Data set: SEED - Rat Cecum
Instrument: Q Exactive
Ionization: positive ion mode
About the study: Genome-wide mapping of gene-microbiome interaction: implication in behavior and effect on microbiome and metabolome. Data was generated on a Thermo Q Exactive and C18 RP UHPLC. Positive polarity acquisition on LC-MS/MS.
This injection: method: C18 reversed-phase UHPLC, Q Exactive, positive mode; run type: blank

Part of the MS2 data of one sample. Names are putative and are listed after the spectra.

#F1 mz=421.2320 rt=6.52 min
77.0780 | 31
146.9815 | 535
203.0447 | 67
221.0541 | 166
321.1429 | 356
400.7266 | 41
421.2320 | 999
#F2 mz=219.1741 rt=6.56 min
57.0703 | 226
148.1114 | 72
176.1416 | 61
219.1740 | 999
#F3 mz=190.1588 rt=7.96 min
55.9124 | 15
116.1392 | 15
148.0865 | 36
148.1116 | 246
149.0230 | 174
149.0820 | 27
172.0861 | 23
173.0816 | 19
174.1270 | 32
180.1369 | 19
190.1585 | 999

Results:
F1 (421.2320): Likely formula C18H39O7P ([M+Na]+, ion C18H39NaO7P+).
Ranked candidates for C18H39O7P [M+Na]+: Tri(butoxyethyl)phosphate, CCCCOCCOP(=O)(OCCOCCCC)OCCOCCCC, p=0.17 | not listed, p=0.83
Peaks: 146.9815 C2H5NaO4P+ | 203.0447 C6H13NaO4P+ | 221.0541 C6H15NaO5P+ | 321.1429 C12H27NaO6P+ | 421.2320 C18H39NaO7P+ precursor
F2 (219.1741): Likely formula C15H22O ([M+H]+, ion C15H23O+).
Ranked candidates for C15H22O [M+H]+: 3,5-Di-tert-butylbenzaldehyde, CC(C)(C)c1cc(C=O)cc(C(C)(C)C)c1, p=0.13 | 1-(4-tert-butylphenyl)-2,2-dimethylpropan-1-one, CC(C)(C)C(=O)c1ccc(C(C)(C)C)cc1, p=0.03 | not listed, p=0.84
Peaks: 57.0703 C4H9+ | 219.1740 C15H23O+ precursor
F3 (190.1588): The ion is C13H20N+.
Ranked candidates for C13H19N [M+H]+: 3,3-dimethyl-6-propan-2-yl-1,2-dihydroindole, CC(C)c1ccc2c(c1)NCC2(C)C, p=0.04 | 2-methyl-8-propan-2-yl-1,2,3,4-tetrahydroquinoline, CC1CCc2cccc(C(C)C)c2N1, p=0.04 | 3,3-dimethyl-7-propan-2-yl-1,2-dihydroindole, CC(C)c1cccc2c1NCC2(C)C, p=0.04 | not listed, p=0.88
Peaks: 148.1116 C10H14N+ (loss of C3H6) | 174.1270 C12H16N+ (loss of CH4) | 190.1585 C13H20N+ precursor
